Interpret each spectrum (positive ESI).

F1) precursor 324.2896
strong (>30%): 62.060 [C2H8NO+]
medium (5-30%): 81.070 [C6H9+] 324.290 [C20H38NO2+ precursor]
weak (<5%): 67.055 69.070 93.070 95.085 [C7H11+] 109.102 161.201 178.103 179.029 208.017 259.262 306.280
ID: Lipid NAE 18:2 (C20H37NO2, [M+H]+); chains and positions are not fixed. Estimated probability 0.97. Retention 423 s.

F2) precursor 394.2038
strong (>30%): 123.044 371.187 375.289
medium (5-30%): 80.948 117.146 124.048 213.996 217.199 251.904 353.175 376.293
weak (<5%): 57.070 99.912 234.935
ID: Not annotated. Retention 429 s.

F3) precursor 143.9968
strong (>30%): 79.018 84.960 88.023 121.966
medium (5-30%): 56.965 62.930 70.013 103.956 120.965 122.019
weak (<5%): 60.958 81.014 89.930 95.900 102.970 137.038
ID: No annotation. Retention 401 s.

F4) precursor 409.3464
strong (>30%): 95.086 [C7H11+] 409.346 [C29H45O+ precursor]
medium (5-30%): 69.070 [C5H9+] 81.070 [C6H9+] 93.070 [C7H9+] 96.021 105.070 [C8H9+] 107.085 [C8H11+] 109.101 [C8H13+] 119.086 [C9H11+] 121.101 [C9H13+] 123.117 [C9H15+] 133.101 [C10H13+] 135.117 [C10H15+] 145.102 [C11H13+] 147.117 [C11H15+] 149.132 [C11H17+] 159.117 [C12H15+] 161.132 [C12H17+] 163.148 [C12H19+] 166.916 175.148 [C13H19+] 177.163 [C13H21+] 187.148 [C14H19+] 189.164 [C14H21+] 201.163 [C15H21+] 203.179 [C15H23+] 219.175
ID: Ion formula C29H45O+; adduct and structure open. Estimated probability 1.00. Retention 420 s.

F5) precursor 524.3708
strong (>30%): 104.107 [C5H14NO+] 184.073 [C5H15NO4P+]
medium (5-30%): 86.096 [C5H12N+] 125.000 [C2H6O4P+] 524.371 [C26H55NO7P+ precursor]
weak (<5%): 53.022 56.067 60.081 [C3H10N+] 120.002
ID: LPC 18:0, C26H54NO7P, [M+H]+; lysophosphatidylcholine by its class-specific fragments. Retention 413 s.

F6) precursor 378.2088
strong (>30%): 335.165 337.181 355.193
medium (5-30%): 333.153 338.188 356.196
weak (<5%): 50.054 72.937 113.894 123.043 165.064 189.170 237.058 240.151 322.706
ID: Unknown. Retention 419 s.

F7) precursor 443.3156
strong (>30%): 151.075 [C9H11O2+]
medium (5-30%): 95.085 [C7H11+] 191.107 [C12H15O2+] 193.891 237.184 [C15H25O2+] 298.012
weak (<5%): 50.997 81.070 [C6H9+] 169.938
ID: Ion formula C28H43O4+; adduct and structure open. Estimated probability 1.00. Retention 455 s.
Structure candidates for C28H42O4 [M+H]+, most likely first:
- CC(=CCCC1(C)CCc2c(C)c(O)cc(C)c2O1)CCC=C(C)CCCC(C)C(=O)O, p=0.14
- COc1cc(C)c2c(c1)CCC(C)(CCC=C(C)CCC=C(C)CCCC(C)C(=O)O)O2, p=0.13
- CC(=CCCC1(C)CCc2cc(O)c(C)c(C)c2O1)CCC=C(C)CCCC(C)C(=O)O (in silico), p=0.06
- none of these, p=0.67

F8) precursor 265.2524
strong (>30%): 69.070 [C5H9+] 81.070 [C6H9+] 83.086 [C6H11+] 95.086 [C7H11+] 97.101 [C7H13+] 109.101 [C8H13+] 247.242 [C18H31+ (H2O lost)] 265.252 [C18H33O+ precursor]
medium (5-30%): 55.055 [C4H7+] 57.070 [C4H9+] 67.054 [C5H7+] 71.086 [C5H11+] 85.101 [C6H13+] 93.070 [C7H9+] 97.065 [C6H9O+] 107.085 [C8H11+] 111.117 [C8H15+] 121.102 [C9H13+] 123.117 [C9H15+] 125.096 [C8H13O+] 135.117 [C10H15+] 137.132 [C10H17+] 149.132 [C11H17+] 163.147 [C12H19+] 177.163 [C13H21+ (C5H12O lost)] 191.179 [C14H23+ (C4H10O lost)] 248.246
weak (<5%): 139.111 [C9H15O+]
ID: FA 18:1, C18H34O2, [M+H-H2O]+ (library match). Retention 411 s.

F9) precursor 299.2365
strong (>30%): 299.237 [C21H31O+ precursor]
medium (5-30%): 81.070 [C6H9+] 93.070 [C7H9+] 95.086 [C7H11+] 107.086 [C8H11+] 149.133 [C11H17+] 281.226 [C21H29+ (H2O lost)]
weak (<5%): 67.055 [C5H7+] 79.054 [C6H7+] 105.070 [C8H9+] 109.102 [C8H13+] 121.102 [C9H13+] 134.864 135.116 [C10H15+] 147.117 [C11H15+] 158.035 159.117 [C12H15+] 161.133 [C12H17+] 187.148 [C14H19+] 268.090
ID: Ion formula C21H31O+; adduct and structure open. Likely class: Steroids and steroid derivatives. Estimated probability 1.00. Retention 450 s.
Structure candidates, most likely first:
- CC(=O)C1CCC2C3C=CC4=CCCCC4(C)C3CCC12C as [M+H]+, p=0.10
- 5beta-pregnan-3,20-dione, CC(=O)C1CCC2C3CCC4CC(=O)CCC4(C)C3CCC12C as [M+H-H2O]+, p=0.05
- C=C1CCCCC1=CC=C1CCCC2(C)C(C(C)=O)CCC12 as [M+H]+, p=0.04
- none of these, p=0.81

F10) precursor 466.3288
strong (>30%): 294.315 [C20H40N+] 312.325 [C20H42NO+]
medium (5-30%): 84.081 [C5H10N+] 126.022 155.011 [C3H8O5P+] 295.319 313.330 392.294 448.318 [C23H47NO5P+ (H2O lost)] 466.330 [C23H49NO6P+ precursor]
weak (<5%): 55.055 56.050 57.071 58.066 69.070 81.070 83.086 95.086 97.101 98.097 98.984 107.087 109.101 142.027 194.138 449.324
ID: Likely formula C23H48NO6P ([M+H]+, ion C23H49NO6P+). Estimated probability 0.97. Retention 420 s.
Structure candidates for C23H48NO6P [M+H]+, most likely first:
- CCCCCCCCC=CCCCCCCCCNCCOP(=O)(O)OCC(O)CO (in silico), p=0.15
- none of these, p=0.85

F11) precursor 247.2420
strong (>30%): 81.070 [C6H9+] 93.070 [C7H9+] 95.086 [C7H11+] 107.086 [C8H11+] 121.101 [C9H13+] 135.116 [C10H15+] 149.133 [C11H17+ (C7H14 lost)] 247.241 [C18H31+ precursor]
medium (5-30%): 58.027 67.055 [C5H7+] 69.070 [C5H9+] 97.101 [C7H13+] 98.984 109.101 [C8H13+] 124.087 144.965 163.149 [C12H19+ (C6H12 lost)] 173.021 177.164 [C13H21+ (C5H10 lost)] 219.194
ID: Ion formula C18H31+; adduct and structure open. Estimated probability 1.00. Retention 412 s.

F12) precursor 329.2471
strong (>30%): 329.247 [C22H33O2+ precursor]
medium (5-30%): 67.055 [C5H7+] 81.070 [C6H9+] 93.069 [C7H9+] 95.085 [C7H11+] 105.070 [C8H9+] 107.085 [C8H11+] 109.101 [C8H13+] 121.101 [C9H13+] 131.085 [C10H11+] 133.101 [C10H13+] 135.117 [C10H15+] 145.101 [C11H13+] 147.117 [C11H15+] 159.116 [C12H15+] 161.132 [C12H17+] 175.147 [C13H19+] 187.148 [C14H19+] 249.875 264.872 293.225
weak (<5%): 65.061 88.883 119.086 [C9H11+] 169.101 [C13H13+] 217.812
ID: Ion formula C22H33O2+; adduct and structure open. Estimated probability 1.00. Retention 462 s.

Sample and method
Species: Rattus norvegicus
Acquired on: Q Exactive
Preparation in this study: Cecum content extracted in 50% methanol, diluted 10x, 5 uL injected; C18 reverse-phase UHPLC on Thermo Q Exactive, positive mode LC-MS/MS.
Sample: method: C18 reverse phase, positive mode, Q Exactive; setting: site NY; material: cecum; extract: 50% MeOH
Data set: CMI - SEED - Cecum Metabolomics
Repository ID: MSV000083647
